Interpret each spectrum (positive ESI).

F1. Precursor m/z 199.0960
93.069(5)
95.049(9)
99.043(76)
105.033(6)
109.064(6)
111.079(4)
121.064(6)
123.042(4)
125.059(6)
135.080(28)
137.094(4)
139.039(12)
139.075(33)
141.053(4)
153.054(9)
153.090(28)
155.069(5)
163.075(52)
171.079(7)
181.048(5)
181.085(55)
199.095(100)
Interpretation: Ion C10H15O4+, likely [M+H]+ of C10H14O4; structure open. Elutes at 2.2 min.
Peak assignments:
- 199.095 C10H15O4+ (precursor)
- 181.085 C10H13O3+ loss of H2O
- 163.075 C10H11O2+ loss of 2 H2O
- 155.069 C8H11O3+ loss of C2H4O
- 153.090 C9H13O2+ loss of CH2O2
- 153.054 C8H9O3+ loss of C2H6O
- 141.053 C7H9O3+ loss of C3H6O
- 139.075 C8H11O2+ loss of C2H4O2
- 139.039 C7H7O3+ loss of C3H8O
- 135.080 C9H11O+ loss of CH2O2 + H2O
- 125.059 C7H9O2+ loss of C3H6O2
- 121.064 C8H9O+ loss of C2H6O3
- 111.079 C7H11O+ loss of C3H4O3
- 109.064 C7H9O+ loss of C3H6O3
- 105.033 C7H5O+ loss of C3H10O3
- 99.043 C5H7O2+
- 95.049 C6H7O+
- 93.069 C7H9+
Possible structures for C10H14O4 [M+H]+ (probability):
- 1-(2-methyl-5-oxooxolan-2-yl)pentane-1,4-dione, CC(=O)CCC(=O)C1(C)CCC(=O)O1, p=20%
- other, p=80%

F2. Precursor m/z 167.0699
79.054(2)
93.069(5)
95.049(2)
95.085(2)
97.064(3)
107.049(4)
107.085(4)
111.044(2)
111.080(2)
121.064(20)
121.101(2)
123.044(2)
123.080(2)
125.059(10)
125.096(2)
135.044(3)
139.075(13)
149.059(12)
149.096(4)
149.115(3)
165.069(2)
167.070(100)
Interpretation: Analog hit: 3,4-dihydroxyphenylglycol | OCC(O)c1ccc(O)c(O)c1 | [M+H-H2O]+ | delta +14.0157 | +CH2. (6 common, 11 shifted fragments) Ion formula C9H11O3+. Reads as one more CH2 (methylated form or homolog). Treat the relationship as a lead only. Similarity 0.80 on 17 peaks. Elutes at 2.1 min.
Peak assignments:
- 167.070 C9H11O3+ (precursor)
- 149.059 C9H9O2+ loss of H2O
- 139.075 C8H11O2+ loss of CO
- 135.044 C8H7O2+ loss of CH4O
- 125.059 C7H9O2+ loss of C2H2O
- 123.044 C7H7O2+ loss of C2H4O
- 121.064 C8H9O+ loss of CH2O2
- 111.080 C7H11O+ loss of C2O2
- 111.044 C6H7O2+ loss of C3H4O
- 107.049 C7H7O+ loss of C2H4O2
- 97.064 C6H9O+ loss of C3H2O2
- 95.085 C7H11+ loss of C2O3
- 95.049 C6H7O+ loss of C3H4O2
- 93.069 C7H9+ loss of C2H2O3
- 79.054 C6H7+ loss of C3H4O3

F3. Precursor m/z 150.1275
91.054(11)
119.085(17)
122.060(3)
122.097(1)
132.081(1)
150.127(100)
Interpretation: The ion is C10H16N+. Class: Benzene and substituted derivatives. Elutes at 0.6 min.
Peak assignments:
- 150.127 C10H16N+ (precursor)
- 122.097 C8H12N+ loss of C2H4
- 119.085 C9H11+ loss of CH5N
- 91.054 C7H7+ loss of C3H9N

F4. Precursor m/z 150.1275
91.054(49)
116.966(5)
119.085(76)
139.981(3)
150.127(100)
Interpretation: The ion is C10H16N+. Elutes at 1.1 min.
Peak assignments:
- 150.127 C10H16N+ (precursor)
- 119.085 C9H11+ loss of CH5N
- 91.054 C7H7+ loss of C3H9N

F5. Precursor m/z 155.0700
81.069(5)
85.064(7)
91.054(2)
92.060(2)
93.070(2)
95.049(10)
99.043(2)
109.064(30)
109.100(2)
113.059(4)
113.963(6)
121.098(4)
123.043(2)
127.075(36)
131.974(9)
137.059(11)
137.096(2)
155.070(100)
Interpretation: The ion is C8H11O3+. Elutes at 2.0 min.
Peak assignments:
- 155.070 C8H11O3+ (precursor)
- 137.059 C8H9O2+ loss of H2O
- 127.075 C7H11O2+ loss of CO
- 123.043 C7H7O2+ loss of CH4O
- 113.059 C6H9O2+ loss of C2H2O
- 109.064 C7H9O+ loss of CH2O2
- 99.043 C5H7O2+ loss of C3H4O
- 95.049 C6H7O+ loss of C2H4O2
- 93.070 C7H9+ loss of CH2O3
- 91.054 C7H7+ loss of CH2O2 + H2O
- 85.064 C5H9O+ loss of C3H2O2
- 81.069 C6H9+ loss of C2H2O3

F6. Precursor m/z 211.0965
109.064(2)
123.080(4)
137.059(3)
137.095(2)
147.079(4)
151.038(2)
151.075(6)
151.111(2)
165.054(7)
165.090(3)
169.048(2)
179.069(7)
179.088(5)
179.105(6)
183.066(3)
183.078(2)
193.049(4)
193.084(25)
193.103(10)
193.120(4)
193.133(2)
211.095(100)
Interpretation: The ion is C11H15O4+. Elutes at 0.6 min.
Peak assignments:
- 211.095 C11H15O4+ (precursor)
- 193.084 C11H13O3+ loss of H2O
- 179.069 C10H11O3+ loss of CH4O
- 169.048 C8H9O4+ loss of C3H6
- 165.090 C10H13O2+ loss of CH2O2
- 165.054 C9H9O3+ loss of C2H6O
- 151.075 C9H11O2+ loss of C2H4O2
- 151.038 C8H7O3+ loss of C3H8O
- 147.079 C10H11O+ loss of CH2O2 + H2O
- 137.095 C9H13O+ loss of C2H2O3
- 137.059 C8H9O2+ loss of C3H6O2
- 123.080 C8H11O+ loss of C3H4O3
- 109.064 C7H9O+

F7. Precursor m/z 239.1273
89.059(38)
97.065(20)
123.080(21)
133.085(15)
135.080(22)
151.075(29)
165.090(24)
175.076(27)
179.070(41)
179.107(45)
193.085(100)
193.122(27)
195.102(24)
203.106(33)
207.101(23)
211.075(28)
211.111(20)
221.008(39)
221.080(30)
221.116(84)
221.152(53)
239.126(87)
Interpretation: Ion C13H19O4+, likely [M+H]+ of C13H18O4; structure open. Elutes at 0.8 min.
Peak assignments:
- 239.126 C13H19O4+ (precursor)
- 221.116 C13H17O3+ loss of H2O
- 207.101 C12H15O3+ loss of CH4O
- 203.106 C13H15O2+ loss of 2 H2O
- 195.102 C11H15O3+ loss of C2H4O
- 193.122 C12H17O2+ loss of CH2O2
- 193.085 C11H13O3+ loss of C2H6O
- 179.107 C11H15O2+ loss of C2H4O2
- 179.070 C10H11O3+ loss of C3H8O
- 165.090 C10H13O2+ loss of C3H6O2
- 151.075 C9H11O2+ loss of C4H8O2
- 135.080 C9H11O+
- 133.085 C6H13O3+
- 123.080 C8H11O+
- 97.065 C6H9O+
- 89.059 C4H9O2+

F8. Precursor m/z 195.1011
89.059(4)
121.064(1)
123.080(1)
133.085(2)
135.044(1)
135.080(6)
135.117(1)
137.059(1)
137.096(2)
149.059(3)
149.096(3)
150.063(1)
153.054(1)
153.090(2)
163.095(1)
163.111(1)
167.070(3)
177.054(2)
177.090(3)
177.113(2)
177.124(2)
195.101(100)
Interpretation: The ion is C11H15O3+. Elutes at 0.6 min.
Peak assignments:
- 195.101 C11H15O3+ (precursor)
- 177.090 C11H13O2+ loss of H2O
- 167.070 C9H11O3+ loss of C2H4
- 153.090 C9H13O2+ loss of C2H2O
- 153.054 C8H9O3+ loss of C3H6
- 149.096 C10H13O+ loss of CH2O2
- 149.059 C9H9O2+ loss of C2H6O
- 137.096 C9H13O+ loss of C2H2O2
- 137.059 C8H9O2+ loss of C3H6O
- 135.080 C9H11O+ loss of C2H4O2
- 135.044 C8H7O2+ loss of C3H8O
- 123.080 C8H11O+ loss of C3H4O2
- 121.064 C8H9O+ loss of C3H6O2

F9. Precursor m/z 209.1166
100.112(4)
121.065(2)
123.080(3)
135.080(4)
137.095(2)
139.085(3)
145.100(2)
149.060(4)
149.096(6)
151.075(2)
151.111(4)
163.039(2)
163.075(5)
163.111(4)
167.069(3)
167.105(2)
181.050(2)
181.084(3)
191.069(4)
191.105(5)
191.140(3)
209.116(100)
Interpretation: The ion is C12H17O3+. Elutes at 0.6 min.
Peak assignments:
- 209.116 C12H17O3+ (precursor)
- 191.105 C12H15O2+ loss of H2O
- 181.084 C10H13O3+ loss of C2H4
- 167.069 C9H11O3+ loss of C3H6
- 163.111 C11H15O+ loss of CH2O2
- 163.075 C10H11O2+ loss of C2H6O
- 151.111 C10H15O+ loss of C2H2O2
- 151.075 C9H11O2+ loss of C3H6O
- 149.096 C10H13O+ loss of C2H4O2
- 149.060 C9H9O2+ loss of C3H8O
- 145.100 C11H13+ loss of CH2O2 + H2O
- 137.095 C9H13O+ loss of C3H4O2
- 135.080 C9H11O+ loss of C3H6O2
- 123.080 C8H11O+ loss of C4H6O2
- 121.065 C8H9O+ loss of C4H8O2

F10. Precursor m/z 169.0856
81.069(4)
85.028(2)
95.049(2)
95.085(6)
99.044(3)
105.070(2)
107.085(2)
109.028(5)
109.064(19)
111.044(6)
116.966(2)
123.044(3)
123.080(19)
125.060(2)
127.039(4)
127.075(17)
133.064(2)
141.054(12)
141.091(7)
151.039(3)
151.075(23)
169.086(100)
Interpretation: Ion C9H13O3+, likely [M+H]+ of C9H12O3; structure open. Elutes at 1.1 min.
Peak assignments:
- 169.086 C9H13O3+ (precursor)
- 151.075 C9H11O2+ loss of H2O
- 141.091 C8H13O2+ loss of CO
- 141.054 C7H9O3+ loss of C2H4
- 133.064 C9H9O+ loss of 2 H2O
- 127.075 C7H11O2+ loss of C2H2O
- 127.039 C6H7O3+ loss of C3H6
- 125.060 C7H9O2+ loss of C2H4O
- 123.080 C8H11O+ loss of CH2O2
- 123.044 C7H7O2+ loss of C2H6O
- 111.044 C6H7O2+ loss of C3H6O
- 109.064 C7H9O+ loss of C2H4O2
- 109.028 C6H5O2+ loss of C3H8O
- 107.085 C8H11+ loss of CH2O3
- 105.070 C8H9+ loss of CH2O2 + H2O
- 99.044 C5H7O2+ loss of C4H6O
- 95.085 C7H11+ loss of C2H2O3
- 95.049 C6H7O+ loss of C3H6O2
- 85.028 C4H5O2+ loss of C5H8O
- 81.069 C6H9+ loss of C3H4O3
Possible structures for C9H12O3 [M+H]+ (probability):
- 3-methyl-2-(3-oxobutyl)-2H-furan-5-one, CC(=O)CCC1OC(=O)C=C1C, p=13%
- 3,5-dimethyl-5-(2-oxopropyl)furan-2-one, CC(=O)CC1(C)C=C(C)C(=O)O1, p=4%
- 8-oxaspiro[4.5]decane-7,9-dione, O=C1CC2(CCCC2)CC(=O)O1, p=3%
- other, p=80%

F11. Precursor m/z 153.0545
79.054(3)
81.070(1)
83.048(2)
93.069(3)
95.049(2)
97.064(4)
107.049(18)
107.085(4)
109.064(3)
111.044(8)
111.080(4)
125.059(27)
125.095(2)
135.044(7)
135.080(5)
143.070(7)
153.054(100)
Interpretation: The ion is C8H9O3+. Elutes at 1.7 min.
Peak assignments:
- 153.054 C8H9O3+ (precursor)
- 135.044 C8H7O2+ loss of H2O
- 125.059 C7H9O2+ loss of CO
- 111.044 C6H7O2+ loss of C2H2O
- 109.064 C7H9O+ loss of CO2
- 107.049 C7H7O+ loss of CH2O2
- 97.064 C6H9O+ loss of C2O2
- 95.049 C6H7O+ loss of C2H2O2
- 83.048 C5H7O+ loss of C3H2O2
- 81.070 C6H9+ loss of C2O3
- 79.054 C6H7+ loss of C2H2O3

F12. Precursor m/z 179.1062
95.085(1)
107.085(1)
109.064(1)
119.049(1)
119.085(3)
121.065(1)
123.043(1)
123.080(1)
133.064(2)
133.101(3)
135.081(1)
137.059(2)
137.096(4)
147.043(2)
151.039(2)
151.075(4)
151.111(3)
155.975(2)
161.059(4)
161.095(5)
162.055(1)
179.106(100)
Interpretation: The ion is C11H15O2+. Elutes at 0.9 min.
Peak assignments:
- 179.106 C11H15O2+ (precursor)
- 161.095 C11H13O+ loss of H2O
- 151.111 C10H15O+ loss of CO
- 151.075 C9H11O2+ loss of C2H4
- 137.096 C9H13O+ loss of C2H2O
- 137.059 C8H9O2+ loss of C3H6
- 135.081 C9H11O+ loss of C2H4O
- 133.101 C10H13+ loss of CH2O2
- 133.064 C9H9O+ loss of C2H6O
- 123.080 C8H11O+ loss of C3H4O
- 123.043 C7H7O2+ loss of C4H8
- 121.065 C8H9O+ loss of C3H6O
- 119.085 C9H11+ loss of C2H4O2
- 119.049 C8H7O+ loss of C3H8O
- 109.064 C7H9O+ loss of C4H6O
- 107.085 C8H11+ loss of C3H4O2
- 95.085 C7H11+ loss of C4H4O2

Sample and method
Source given for the study: environmental samples
Acquired on: LTQ Orbitrap Elite
Material: sea spray aerosol on filter
Title: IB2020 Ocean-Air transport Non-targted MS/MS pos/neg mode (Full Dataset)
